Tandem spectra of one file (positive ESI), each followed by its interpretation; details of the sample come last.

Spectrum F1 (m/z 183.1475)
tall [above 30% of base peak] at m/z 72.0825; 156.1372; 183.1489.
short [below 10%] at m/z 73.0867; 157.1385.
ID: Likely formula C10H18N2O ([M+H]+, ion C10H19N2O+). Confidence 0.97. tR 5.0 min.
Structure candidates, most likely first: 8% N-(1-cyano-2-methylpropyl)-3-methylbutanamide, CC(C)CC(=O)NC(C#N)C(C)C as [M+H]+ | 4% Valrocemide, CCCC(CCC)C(=O)NCC(N)=O as [M+H-H2O]+ | 4% N-(1-cyano-2-methylpropyl)-2,2-dimethylpropanamide, CC(C)C(C#N)NC(=O)C(C)(C)C as [M+H]+ | 84% something else
Peak assignments: 72.0825: C4H10N+ | 156.1372: C9H18NO+ | 183.1489: C10H19N2O+ precursor

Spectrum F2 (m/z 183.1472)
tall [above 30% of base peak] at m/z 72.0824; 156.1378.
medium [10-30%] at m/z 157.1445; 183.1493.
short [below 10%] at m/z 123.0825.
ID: Likely formula C10H18N2O ([M+H]+, ion C10H19N2O+). Confidence 0.96. tR 5.3 min.
Structure candidates, most likely first: 8% N-(1-cyano-2-methylpropyl)-3-methylbutanamide, CC(C)CC(=O)NC(C#N)C(C)C as [M+H]+ | 4% Valrocemide, CCCC(CCC)C(=O)NCC(N)=O as [M+H-H2O]+ | 4% N-(1-cyano-2-methylpropyl)-2,2-dimethylpropanamide, CC(C)C(C#N)NC(=O)C(C)(C)C as [M+H]+ | 84% something else
Peak assignments: 72.0824: C4H10N+ | 156.1378: C9H18NO+ | 183.1493: C10H19N2O+ precursor

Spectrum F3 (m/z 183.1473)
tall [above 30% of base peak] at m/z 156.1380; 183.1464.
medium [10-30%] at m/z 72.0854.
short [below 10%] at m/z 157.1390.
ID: Likely formula C10H18N2O ([M+H]+, ion C10H19N2O+). Confidence 0.97. tR 4.7 min.
Structure candidates, most likely first: 8% N-(1-cyano-2-methylpropyl)-3-methylbutanamide, CC(C)CC(=O)NC(C#N)C(C)C as [M+H]+ | 4% Valrocemide, CCCC(CCC)C(=O)NCC(N)=O as [M+H-H2O]+ | 4% N-(1-cyano-2-methylpropyl)-2,2-dimethylpropanamide, CC(C)C(C#N)NC(=O)C(C)(C)C as [M+H]+ | 84% something else
Peak assignments: 156.1380: C9H18NO+

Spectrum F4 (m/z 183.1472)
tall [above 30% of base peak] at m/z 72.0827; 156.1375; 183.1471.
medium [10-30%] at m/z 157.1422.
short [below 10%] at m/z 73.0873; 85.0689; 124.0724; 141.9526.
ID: Likely formula C10H18N2O ([M+H]+, ion C10H19N2O+). Confidence 0.97. tR 5.1 min.
Structure candidates, most likely first: 8% N-(1-cyano-2-methylpropyl)-3-methylbutanamide, CC(C)CC(=O)NC(C#N)C(C)C as [M+H]+ | 4% Valrocemide, CCCC(CCC)C(=O)NCC(N)=O as [M+H-H2O]+ | 4% N-(1-cyano-2-methylpropyl)-2,2-dimethylpropanamide, CC(C)C(C#N)NC(=O)C(C)(C)C as [M+H]+ | 84% something else
Peak assignments: 156.1375: C9H18NO+ | 183.1471: C10H19N2O+ precursor

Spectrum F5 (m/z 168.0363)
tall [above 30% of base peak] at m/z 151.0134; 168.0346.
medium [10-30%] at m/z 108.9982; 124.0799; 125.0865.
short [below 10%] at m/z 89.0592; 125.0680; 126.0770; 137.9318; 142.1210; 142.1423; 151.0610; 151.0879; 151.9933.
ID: Unknown. tR 4.7 min.

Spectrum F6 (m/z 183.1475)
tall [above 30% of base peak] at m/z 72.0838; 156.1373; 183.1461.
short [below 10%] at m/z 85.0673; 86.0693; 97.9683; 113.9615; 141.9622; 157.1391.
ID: Likely formula C10H18N2O ([M+H]+, ion C10H19N2O+). Confidence 0.95. tR 5.1 min.
Structure candidates, most likely first: 8% N-(1-cyano-2-methylpropyl)-3-methylbutanamide, CC(C)CC(=O)NC(C#N)C(C)C as [M+H]+ | 4% Valrocemide, CCCC(CCC)C(=O)NCC(N)=O as [M+H-H2O]+ | 4% N-(1-cyano-2-methylpropyl)-2,2-dimethylpropanamide, CC(C)C(C#N)NC(=O)C(C)(C)C as [M+H]+ | 84% something else
Peak assignments: 156.1373: C9H18NO+

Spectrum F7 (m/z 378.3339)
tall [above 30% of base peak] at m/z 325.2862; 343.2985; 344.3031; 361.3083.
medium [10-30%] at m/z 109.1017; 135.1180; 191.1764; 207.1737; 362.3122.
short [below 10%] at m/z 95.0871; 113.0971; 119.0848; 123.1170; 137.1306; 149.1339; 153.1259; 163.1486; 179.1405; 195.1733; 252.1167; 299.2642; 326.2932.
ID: Likely formula C24H40O2 ([M+NH4]+, ion C24H44NO2+). Confidence 0.96. tR 4.7 min.
Structure candidates for C24H40O2 [M+NH4]+, most likely first: 14% Aglaiabbreviatin C, CC(=O)C1CCC2(C)C1CCC1C3(C)CCC(O)C(C)(C)C3CCC12C | 86% something else
Peak assignments: 95.0871: C7H11+ | 109.1017: C8H13+ | 113.0971: C7H13O+ | 119.0848: C9H11+ | 123.1170: C9H15+ | 135.1180: C10H15+ | 137.1306: C10H17+ | 149.1339: C11H17+ | 153.1259: C10H17O+ | 163.1486: C12H19+ | 195.1733: C13H23O+ | 207.1737: C14H23O+ | 325.2862: C24H37+ | 343.2985: C24H39O+ | 361.3083: C24H41O2+

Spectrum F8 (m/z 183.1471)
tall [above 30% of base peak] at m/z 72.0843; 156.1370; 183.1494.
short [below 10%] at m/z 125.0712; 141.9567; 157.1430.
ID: Likely formula C10H18N2O ([M+H]+, ion C10H19N2O+). Confidence 0.97. tR 5.3 min.
Structure candidates, most likely first: 8% N-(1-cyano-2-methylpropyl)-3-methylbutanamide, CC(C)CC(=O)NC(C#N)C(C)C as [M+H]+ | 4% Valrocemide, CCCC(CCC)C(=O)NCC(N)=O as [M+H-H2O]+ | 4% N-(1-cyano-2-methylpropyl)-2,2-dimethylpropanamide, CC(C)C(C#N)NC(=O)C(C)(C)C as [M+H]+ | 84% something else
Peak assignments: 125.0712: C6H9N2O+ | 156.1370: C9H18NO+ | 183.1494: C10H19N2O+ precursor

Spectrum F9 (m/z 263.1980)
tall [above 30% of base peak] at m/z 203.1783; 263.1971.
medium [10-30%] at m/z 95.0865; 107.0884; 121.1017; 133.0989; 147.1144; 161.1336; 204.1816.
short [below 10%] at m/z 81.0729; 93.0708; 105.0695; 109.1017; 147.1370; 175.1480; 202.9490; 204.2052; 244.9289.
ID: Composition C17H27O2+; not identified further. Confidence 0.96. tR 4.8 min.
Peak assignments: 93.0708: C7H9+ | 95.0865: C7H11+ | 105.0695: C8H9+ | 109.1017: C8H13+ | 121.1017: C9H13+ | 147.1370: C8H19O2+ | 161.1336: C12H17+ | 175.1480: C13H19+ | 203.1783: C15H23+ | 263.1971: C17H27O2+ precursor

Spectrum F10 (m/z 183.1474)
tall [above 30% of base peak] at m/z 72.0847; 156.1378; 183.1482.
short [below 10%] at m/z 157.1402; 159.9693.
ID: Likely formula C10H18N2O ([M+H]+, ion C10H19N2O+). Confidence 0.97. tR 4.8 min.
Structure candidates, most likely first: 8% N-(1-cyano-2-methylpropyl)-3-methylbutanamide, CC(C)CC(=O)NC(C#N)C(C)C as [M+H]+ | 4% Valrocemide, CCCC(CCC)C(=O)NCC(N)=O as [M+H-H2O]+ | 4% N-(1-cyano-2-methylpropyl)-2,2-dimethylpropanamide, CC(C)C(C#N)NC(=O)C(C)(C)C as [M+H]+ | 84% something else
Peak assignments: 156.1378: C9H18NO+ | 183.1482: C10H19N2O+ precursor

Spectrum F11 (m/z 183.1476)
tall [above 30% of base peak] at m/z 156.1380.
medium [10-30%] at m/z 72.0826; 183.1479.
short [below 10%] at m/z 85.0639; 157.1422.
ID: Likely formula C10H18N2O ([M+H]+, ion C10H19N2O+). Confidence 0.97. tR 5.1 min.
Structure candidates, most likely first: 8% N-(1-cyano-2-methylpropyl)-3-methylbutanamide, CC(C)CC(=O)NC(C#N)C(C)C as [M+H]+ | 4% Valrocemide, CCCC(CCC)C(=O)NCC(N)=O as [M+H-H2O]+ | 4% N-(1-cyano-2-methylpropyl)-2,2-dimethylpropanamide, CC(C)C(C#N)NC(=O)C(C)(C)C as [M+H]+ | 84% something else
Peak assignments: 85.0639: C5H9O+ | 156.1380: C9H18NO+ | 183.1479: C10H19N2O+ precursor

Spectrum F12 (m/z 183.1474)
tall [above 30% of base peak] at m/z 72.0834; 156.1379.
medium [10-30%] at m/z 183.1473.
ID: Likely formula C10H18N2O ([M+H]+, ion C10H19N2O+). Confidence 0.98. tR 5.0 min.
Structure candidates, most likely first: 8% N-(1-cyano-2-methylpropyl)-3-methylbutanamide, CC(C)CC(=O)NC(C#N)C(C)C as [M+H]+ | 4% Valrocemide, CCCC(CCC)C(=O)NCC(N)=O as [M+H-H2O]+ | 4% N-(1-cyano-2-methylpropyl)-2,2-dimethylpropanamide, CC(C)C(C#N)NC(=O)C(C)(C)C as [M+H]+ | 84% something else
Peak assignments: 156.1379: C9H18NO+ | 183.1473: C10H19N2O+ precursor

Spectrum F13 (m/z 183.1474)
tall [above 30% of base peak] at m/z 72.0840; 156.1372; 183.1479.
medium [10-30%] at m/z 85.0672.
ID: Likely formula C10H18N2O ([M+H]+, ion C10H19N2O+). Confidence 0.96. tR 5.0 min.
Structure candidates, most likely first: 8% N-(1-cyano-2-methylpropyl)-3-methylbutanamide, CC(C)CC(=O)NC(C#N)C(C)C as [M+H]+ | 4% Valrocemide, CCCC(CCC)C(=O)NCC(N)=O as [M+H-H2O]+ | 4% N-(1-cyano-2-methylpropyl)-2,2-dimethylpropanamide, CC(C)C(C#N)NC(=O)C(C)(C)C as [M+H]+ | 84% something else
Peak assignments: 156.1372: C9H18NO+ | 183.1479: C10H19N2O+ precursor

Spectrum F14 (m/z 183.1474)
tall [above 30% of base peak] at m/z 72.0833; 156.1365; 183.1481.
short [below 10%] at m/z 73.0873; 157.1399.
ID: Likely formula C10H18N2O ([M+H]+, ion C10H19N2O+). Confidence 0.98. tR 5.1 min.
Structure candidates, most likely first: 8% N-(1-cyano-2-methylpropyl)-3-methylbutanamide, CC(C)CC(=O)NC(C#N)C(C)C as [M+H]+ | 4% Valrocemide, CCCC(CCC)C(=O)NCC(N)=O as [M+H-H2O]+ | 4% N-(1-cyano-2-methylpropyl)-2,2-dimethylpropanamide, CC(C)C(C#N)NC(=O)C(C)(C)C as [M+H]+ | 84% something else
Peak assignments: 156.1365: C9H18NO+ | 183.1481: C10H19N2O+ precursor

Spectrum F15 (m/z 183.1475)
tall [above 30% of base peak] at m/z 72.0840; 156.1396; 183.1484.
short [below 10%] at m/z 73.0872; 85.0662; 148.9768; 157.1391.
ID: Likely formula C10H18N2O ([M+H]+, ion C10H19N2O+). Confidence 0.98. tR 5.2 min.
Structure candidates, most likely first: 8% N-(1-cyano-2-methylpropyl)-3-methylbutanamide, CC(C)CC(=O)NC(C#N)C(C)C as [M+H]+ | 4% Valrocemide, CCCC(CCC)C(=O)NCC(N)=O as [M+H-H2O]+ | 4% N-(1-cyano-2-methylpropyl)-2,2-dimethylpropanamide, CC(C)C(C#N)NC(=O)C(C)(C)C as [M+H]+ | 84% something else
Peak assignments: 85.0662: C5H9O+ | 156.1396: C9H18NO+ | 183.1484: C10H19N2O+ precursor

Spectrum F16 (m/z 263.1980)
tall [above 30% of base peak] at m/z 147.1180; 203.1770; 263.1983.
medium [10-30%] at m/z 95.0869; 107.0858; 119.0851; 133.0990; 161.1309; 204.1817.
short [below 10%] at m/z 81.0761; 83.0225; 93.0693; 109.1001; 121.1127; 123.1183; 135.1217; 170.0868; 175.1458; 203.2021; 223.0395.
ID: Composition C17H27O2+; not identified further. Confidence 0.96. tR 4.7 min.
Peak assignments: 93.0693: C7H9+ | 95.0869: C7H11+ | 107.0858: C8H11+ | 109.1001: C8H13+ | 119.0851: C9H11+ | 123.1183: C9H15+ | 133.0990: C10H13+ | 147.1180: C11H15+ | 161.1309: C12H17+ | 175.1458: C13H19+ | 203.1770: C15H23+ | 263.1983: C17H27O2+ precursor

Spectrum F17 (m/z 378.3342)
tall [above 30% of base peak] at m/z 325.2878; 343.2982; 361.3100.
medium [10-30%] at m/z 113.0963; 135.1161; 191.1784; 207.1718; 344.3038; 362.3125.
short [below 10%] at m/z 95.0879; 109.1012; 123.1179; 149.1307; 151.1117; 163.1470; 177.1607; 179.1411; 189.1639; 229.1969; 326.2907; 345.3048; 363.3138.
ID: Likely formula C24H40O2 ([M+NH4]+, ion C24H44NO2+). Confidence 0.97. tR 4.7 min.
Structure candidates for C24H40O2 [M+NH4]+, most likely first: 14% Aglaiabbreviatin C, CC(=O)C1CCC2(C)C1CCC1C3(C)CCC(O)C(C)(C)C3CCC12C | 86% something else
Peak assignments: 109.1012: C8H13+ | 113.0963: C7H13O+ | 123.1179: C9H15+ | 135.1161: C10H15+ | 149.1307: C11H17+ | 151.1117: C10H15O+ | 163.1470: C12H19+ | 179.1411: C12H19O+ | 189.1639: C14H21+ | 191.1784: C14H23+ | 207.1718: C14H23O+ | 325.2878: C24H37+ | 343.2982: C24H39O+ | 361.3100: C24H41O2+

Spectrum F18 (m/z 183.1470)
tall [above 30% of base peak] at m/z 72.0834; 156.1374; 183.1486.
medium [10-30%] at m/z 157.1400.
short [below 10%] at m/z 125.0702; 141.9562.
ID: Likely formula C10H18N2O ([M+H]+, ion C10H19N2O+). Confidence 0.97. tR 5.2 min.
Structure candidates, most likely first: 8% N-(1-cyano-2-methylpropyl)-3-methylbutanamide, CC(C)CC(=O)NC(C#N)C(C)C as [M+H]+ | 4% Valrocemide, CCCC(CCC)C(=O)NCC(N)=O as [M+H-H2O]+ | 4% N-(1-cyano-2-methylpropyl)-2,2-dimethylpropanamide, CC(C)C(C#N)NC(=O)C(C)(C)C as [M+H]+ | 84% something else
Peak assignments: 125.0702: C6H9N2O+ | 156.1374: C9H18NO+ | 183.1486: C10H19N2O+ precursor

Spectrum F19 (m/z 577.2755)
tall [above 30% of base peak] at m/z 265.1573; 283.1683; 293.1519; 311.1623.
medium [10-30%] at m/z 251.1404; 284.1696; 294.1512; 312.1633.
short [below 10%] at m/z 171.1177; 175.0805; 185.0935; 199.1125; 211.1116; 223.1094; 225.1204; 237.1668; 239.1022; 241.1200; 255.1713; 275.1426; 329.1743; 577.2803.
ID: No confident match or formula. tR 4.7 min.

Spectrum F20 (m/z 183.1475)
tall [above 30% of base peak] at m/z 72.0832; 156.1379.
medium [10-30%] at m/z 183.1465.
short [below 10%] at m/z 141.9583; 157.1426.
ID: Likely formula C10H18N2O ([M+H]+, ion C10H19N2O+). Confidence 0.97. tR 4.7 min.
Structure candidates, most likely first: 8% N-(1-cyano-2-methylpropyl)-3-methylbutanamide, CC(C)CC(=O)NC(C#N)C(C)C as [M+H]+ | 4% Valrocemide, CCCC(CCC)C(=O)NCC(N)=O as [M+H-H2O]+ | 4% N-(1-cyano-2-methylpropyl)-2,2-dimethylpropanamide, CC(C)C(C#N)NC(=O)C(C)(C)C as [M+H]+ | 84% something else
Peak assignments: 156.1379: C9H18NO+

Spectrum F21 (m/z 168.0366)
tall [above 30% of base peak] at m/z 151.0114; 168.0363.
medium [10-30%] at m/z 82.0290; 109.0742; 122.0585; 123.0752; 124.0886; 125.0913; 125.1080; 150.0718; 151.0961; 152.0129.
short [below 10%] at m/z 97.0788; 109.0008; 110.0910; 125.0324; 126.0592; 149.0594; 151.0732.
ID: Unknown. tR 5.0 min.

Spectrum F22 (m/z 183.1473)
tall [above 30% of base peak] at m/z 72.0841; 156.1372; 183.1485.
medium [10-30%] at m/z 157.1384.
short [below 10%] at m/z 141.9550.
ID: Likely formula C10H18N2O ([M+H]+, ion C10H19N2O+). Confidence 0.98. tR 5.1 min.
Structure candidates, most likely first: 8% N-(1-cyano-2-methylpropyl)-3-methylbutanamide, CC(C)CC(=O)NC(C#N)C(C)C as [M+H]+ | 4% Valrocemide, CCCC(CCC)C(=O)NCC(N)=O as [M+H-H2O]+ | 4% N-(1-cyano-2-methylpropyl)-2,2-dimethylpropanamide, CC(C)C(C#N)NC(=O)C(C)(C)C as [M+H]+ | 84% something else
Peak assignments: 156.1372: C9H18NO+ | 183.1485: C10H19N2O+ precursor

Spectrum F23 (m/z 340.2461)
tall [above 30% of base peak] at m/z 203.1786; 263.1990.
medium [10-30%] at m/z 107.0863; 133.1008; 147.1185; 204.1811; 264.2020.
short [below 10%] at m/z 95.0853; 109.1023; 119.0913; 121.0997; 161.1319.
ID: Likely formula C19H30O4 ([M+NH4]+, ion C19H34NO4+). Confidence 0.97. tR 4.8 min.
Peak assignments: 95.0853: C7H11+ | 107.0863: C8H11+ | 109.1023: C8H13+ | 121.0997: C9H13+ | 133.1008: C10H13+ | 161.1319: C12H17+ | 203.1786: C15H23+ | 263.1990: C17H27O2+

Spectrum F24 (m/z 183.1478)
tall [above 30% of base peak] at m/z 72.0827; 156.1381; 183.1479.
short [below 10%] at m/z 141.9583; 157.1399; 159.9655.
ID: Likely formula C10H18N2O ([M+H]+, ion C10H19N2O+). Confidence 0.98. tR 4.7 min.
Structure candidates, most likely first: 8% N-(1-cyano-2-methylpropyl)-3-methylbutanamide, CC(C)CC(=O)NC(C#N)C(C)C as [M+H]+ | 4% Valrocemide, CCCC(CCC)C(=O)NCC(N)=O as [M+H-H2O]+ | 4% N-(1-cyano-2-methylpropyl)-2,2-dimethylpropanamide, CC(C)C(C#N)NC(=O)C(C)(C)C as [M+H]+ | 84% something else
Peak assignments: 156.1381: C9H18NO+ | 183.1479: C10H19N2O+ precursor

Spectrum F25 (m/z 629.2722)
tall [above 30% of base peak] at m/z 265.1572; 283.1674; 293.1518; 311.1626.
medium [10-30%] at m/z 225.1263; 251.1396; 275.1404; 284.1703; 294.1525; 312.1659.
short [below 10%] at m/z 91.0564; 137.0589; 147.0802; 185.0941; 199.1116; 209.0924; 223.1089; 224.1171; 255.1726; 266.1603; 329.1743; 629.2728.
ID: Tentative: Resiniferatoxin (C37H40O9, [M+H]+), C=C(C)C12CC(C)C34OC(Cc5ccccc5)(OC1C3C=C(COC(=O)Cc1ccc(O)c(OC)c1)CC1(O)C(=O)C(C)=CC14)O2, or a close isomer. tR 4.7 min.
Peak assignments: 137.0589: C8H9O2+ | 147.0802: C10H11O+ | 185.0941: C13H13O+ | 199.1116: C14H15O+ | 223.1089: C16H15O+ | 225.1263: C16H17O+ | 251.1396: C18H19O+ | 255.1726: C18H23O+ | 265.1572: C19H21O+ | 275.1404: C20H19O+ | 283.1674: C19H23O2+ | 293.1518: C20H21O2+ | 311.1626: C20H23O3+ | 629.2728: C37H41O9+ precursor

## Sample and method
Source given for the study: eudicotyledons
Mass spectrometer: Maxis II q-TOF
Study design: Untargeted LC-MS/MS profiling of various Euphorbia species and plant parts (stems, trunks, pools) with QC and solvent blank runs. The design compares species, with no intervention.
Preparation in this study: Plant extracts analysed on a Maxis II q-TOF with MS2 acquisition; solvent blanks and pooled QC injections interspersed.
Material: main branch
Data set: Various plant parts
Keywords: Euphorbia, LC-MS
